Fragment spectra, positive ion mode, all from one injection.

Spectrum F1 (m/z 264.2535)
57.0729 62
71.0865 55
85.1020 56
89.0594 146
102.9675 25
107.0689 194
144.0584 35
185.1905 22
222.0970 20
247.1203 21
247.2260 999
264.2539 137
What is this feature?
C14H34NO3+; most likely C14H30O3 as [M+NH4]+. No structure assigned. Observed at 78 s.
Structure candidates for C14H30O3 [M+NH4]+, most likely first: 2-(2-decoxyethoxy)ethanol, CCCCCCCCCCOCCOCCO, p=0.42; 2-[2-(8-methylnonoxy)ethoxy]ethanol, CC(C)CCCCCCCOCCOCCO, p=0.05; 2-[2-(3-methylnonoxy)ethoxy]ethanol, CCCCCCC(C)CCOCCOCCO, p=0.04; 2-[2-(7-methylnonoxy)ethoxy]ethanol, CCC(C)CCCCCCOCCOCCO, p=0.03; not listed, p=0.46

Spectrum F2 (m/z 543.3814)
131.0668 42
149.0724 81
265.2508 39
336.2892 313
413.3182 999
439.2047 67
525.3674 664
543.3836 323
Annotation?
C29H55N2O5S+; most likely C29H54N2O5S as [M+H]+. No structure assigned. Class: Fatty Acyls. Observed at 199 s.
Structure candidates for C29H54N2O5S [M+H]+, most likely first: CCCCCCCCC=CCCCCCCCC(=O)SCCNC(=O)CCNC(=O)C(O)C(C)(C)CO (in silico), p=0.17; not listed, p=0.83

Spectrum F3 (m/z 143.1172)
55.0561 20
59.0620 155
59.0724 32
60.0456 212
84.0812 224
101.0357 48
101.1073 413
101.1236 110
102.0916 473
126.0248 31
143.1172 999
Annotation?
The ion is C7H15N2O+. Observed at 19 s.

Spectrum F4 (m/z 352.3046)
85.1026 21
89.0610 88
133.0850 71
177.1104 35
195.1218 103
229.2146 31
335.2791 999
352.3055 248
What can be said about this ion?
C18H42NO5+; most likely C18H38O5 as [M+NH4]+. No structure assigned. Class: Organooxygen compounds. Observed at 70 s.
Structure candidates for C18H38O5 [M+NH4]+, most likely first: 2-[2-[2-(2-decoxyethoxy)ethoxy]ethoxy]ethanol, CCCCCCCCCCOCCOCCOCCOCCO, p=0.49; 2-[2-[2-[2-(8-methylnonoxy)ethoxy]ethoxy]ethoxy]ethanol, CC(C)CCCCCCCOCCOCCOCCOCCO, p=0.04; not listed, p=0.47

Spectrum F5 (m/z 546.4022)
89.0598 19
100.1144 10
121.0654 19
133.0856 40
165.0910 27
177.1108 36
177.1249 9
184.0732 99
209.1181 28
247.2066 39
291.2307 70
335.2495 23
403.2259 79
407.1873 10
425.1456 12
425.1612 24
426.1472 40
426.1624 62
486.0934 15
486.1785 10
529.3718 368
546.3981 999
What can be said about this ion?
C29H56NO8+; most likely C29H52O8 as [M+NH4]+. No structure assigned. Class: Benzene and substituted derivatives. Observed at 86 s.
Structure candidates for C29H52O8 [M+NH4]+, most likely first: CCCCCCC(C)(C)c1ccc(OCCOCCOCCOCCOCCOCCOCCO)cc1, p=0.31; CCCCCCCCCc1ccc(OCCOCCOCCOCCOCCOCCOCCO)cc1, p=0.15; CCC(C)CCC(CC)c1ccc(OCCOCCOCCOCCOCCOCCOCCO)cc1, p=0.05; CC(C)CCCCCCc1ccc(OCCOCCOCCOCCOCCOCCOCCO)cc1, p=0.04; not listed, p=0.45

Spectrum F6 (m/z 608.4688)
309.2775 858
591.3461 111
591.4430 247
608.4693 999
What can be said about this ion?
C32H66NO9+; most likely C32H62O9 as [M+NH4]+. No structure assigned. Class: Fatty Acyls. Observed at 179 s.
Structure candidates for C32H62O9 [M+NH4]+, most likely first: CCCCCCCCC=CCCCCCCCC(=O)OCCOCCOCCOCCOCCOCCOCCO (in silico), p=0.16; not listed, p=0.84

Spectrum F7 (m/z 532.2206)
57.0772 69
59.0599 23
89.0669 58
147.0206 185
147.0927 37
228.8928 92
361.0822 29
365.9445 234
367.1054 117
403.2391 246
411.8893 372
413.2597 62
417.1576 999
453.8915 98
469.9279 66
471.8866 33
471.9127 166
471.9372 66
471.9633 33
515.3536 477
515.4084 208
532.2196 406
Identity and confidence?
Unassigned. Observed at 231 s.

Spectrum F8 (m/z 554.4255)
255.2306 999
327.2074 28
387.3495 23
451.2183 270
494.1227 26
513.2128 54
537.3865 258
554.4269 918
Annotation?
C28H60NO9+; most likely C28H56O9 as [M+NH4]+. No structure assigned. Class: Fatty Acyls. Observed at 116 s.
Structure candidates for C28H56O9 [M+NH4]+, most likely first: CCCCCCCCCCCCCC(=O)OCCOCCOCCOCCOCCOCCOCCO, p=0.46; not listed, p=0.54

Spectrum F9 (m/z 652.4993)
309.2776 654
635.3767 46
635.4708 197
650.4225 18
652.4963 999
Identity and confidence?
C34H70NO10+; most likely C34H66O10 as [M+NH4]+. No structure assigned. Observed at 174 s.
Structure candidates for C34H66O10 [M+NH4]+, most likely first: CCCCCCCCC=CCCCCCCCC(=O)OCCOCCOCCOCCOCCOCCOCCOCCO, p=0.46; not listed, p=0.54

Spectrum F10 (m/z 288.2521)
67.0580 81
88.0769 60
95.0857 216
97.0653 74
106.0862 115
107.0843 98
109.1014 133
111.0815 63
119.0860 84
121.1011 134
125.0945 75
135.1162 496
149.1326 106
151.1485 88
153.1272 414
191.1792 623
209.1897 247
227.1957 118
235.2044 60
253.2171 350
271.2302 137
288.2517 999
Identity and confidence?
The ion is C16H34NO3+. Observed at 50 s.

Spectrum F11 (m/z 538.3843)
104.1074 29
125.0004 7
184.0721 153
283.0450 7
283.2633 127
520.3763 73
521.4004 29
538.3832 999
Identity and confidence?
Level 3: LPC 19:0 | C27H56NO7P | [M+H]+. Observed at 169 s.

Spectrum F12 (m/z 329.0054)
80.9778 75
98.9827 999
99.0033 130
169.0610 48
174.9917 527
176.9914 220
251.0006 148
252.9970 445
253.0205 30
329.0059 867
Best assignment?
Not annotated. Observed at 136 s.

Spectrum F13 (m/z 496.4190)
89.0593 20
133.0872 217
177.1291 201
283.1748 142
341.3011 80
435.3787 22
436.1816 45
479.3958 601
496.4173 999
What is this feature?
The ion is C26H58NO7+. Class: Organooxygen compounds. Observed at 154 s.

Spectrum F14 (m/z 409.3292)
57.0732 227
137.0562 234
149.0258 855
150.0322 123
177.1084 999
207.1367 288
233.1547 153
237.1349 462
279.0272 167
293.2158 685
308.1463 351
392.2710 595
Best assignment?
Not annotated. Observed at 118 s.

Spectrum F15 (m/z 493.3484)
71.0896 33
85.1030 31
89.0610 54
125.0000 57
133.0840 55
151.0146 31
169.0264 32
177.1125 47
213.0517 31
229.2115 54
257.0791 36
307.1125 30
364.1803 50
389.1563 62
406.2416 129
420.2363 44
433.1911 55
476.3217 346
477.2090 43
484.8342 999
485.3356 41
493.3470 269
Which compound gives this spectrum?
No annotation. Observed at 144 s.

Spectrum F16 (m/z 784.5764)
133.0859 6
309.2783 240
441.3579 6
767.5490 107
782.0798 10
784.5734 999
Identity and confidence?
C40H82NO13+; most likely C40H78O13 as [M+NH4]+. No structure assigned. Observed at 165 s.
Structure candidates for C40H78O13 [M+NH4]+, most likely first: CCCCCCCCC=CCCCCCCCC(=O)OCCOCCOCCOCCOCCOCCOCCOCCOCCOCCOCCO (in silico), p=0.18; not listed, p=0.82

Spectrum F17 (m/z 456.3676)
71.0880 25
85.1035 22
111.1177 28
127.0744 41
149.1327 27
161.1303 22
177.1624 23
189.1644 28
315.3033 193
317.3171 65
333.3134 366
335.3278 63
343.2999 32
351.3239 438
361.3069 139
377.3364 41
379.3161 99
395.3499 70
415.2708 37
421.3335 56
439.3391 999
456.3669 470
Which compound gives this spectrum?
C26H50NO5+; most likely C26H46O5 as [M+NH4]+. No structure assigned. Class: Fatty Acyls. Observed at 240 s.
Structure candidates for C26H46O5 [M+NH4]+, most likely first: CCCCCCCCCCCCCCCCCC=C1CC(CO)(COC(C)=O)OC1=O, p=0.46; not listed, p=0.54

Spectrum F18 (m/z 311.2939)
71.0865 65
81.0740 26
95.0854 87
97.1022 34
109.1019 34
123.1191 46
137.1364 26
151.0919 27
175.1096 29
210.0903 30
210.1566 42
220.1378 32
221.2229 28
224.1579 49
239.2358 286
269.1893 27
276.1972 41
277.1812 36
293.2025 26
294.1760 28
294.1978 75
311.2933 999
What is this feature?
The ion is C20H39O2+. Observed at 238 s.
Structure candidates for C20H38O2 [M+H]+, most likely first: oleyl acetate, CCCCCCCCC=CCCCCCCCCOC(C)=O, p=0.16; Vaccenyl acetate, CCCCCCC=CCCCCCCCCCCOC(C)=O, p=0.04; icosa-11,14-diene-1,2-diol, CCCCCC=CCC=CCCCCCCCCC(O)CO, p=0.03; not listed, p=0.77

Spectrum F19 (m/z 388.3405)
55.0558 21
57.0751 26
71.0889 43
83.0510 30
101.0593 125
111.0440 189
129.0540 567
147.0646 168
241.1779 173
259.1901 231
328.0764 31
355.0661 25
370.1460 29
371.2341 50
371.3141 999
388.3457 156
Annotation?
The ion is C22H46NO4+. Class: Fatty Acyls. Observed at 256 s.

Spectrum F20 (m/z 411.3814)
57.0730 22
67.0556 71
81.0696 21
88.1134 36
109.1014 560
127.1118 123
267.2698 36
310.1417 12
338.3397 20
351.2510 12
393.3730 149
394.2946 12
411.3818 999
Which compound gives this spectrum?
The ion is C26H51O3+. Class: Fatty Acyls. Observed at 278 s.

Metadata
Organism: Homo sapiens
Material: plasma
Study: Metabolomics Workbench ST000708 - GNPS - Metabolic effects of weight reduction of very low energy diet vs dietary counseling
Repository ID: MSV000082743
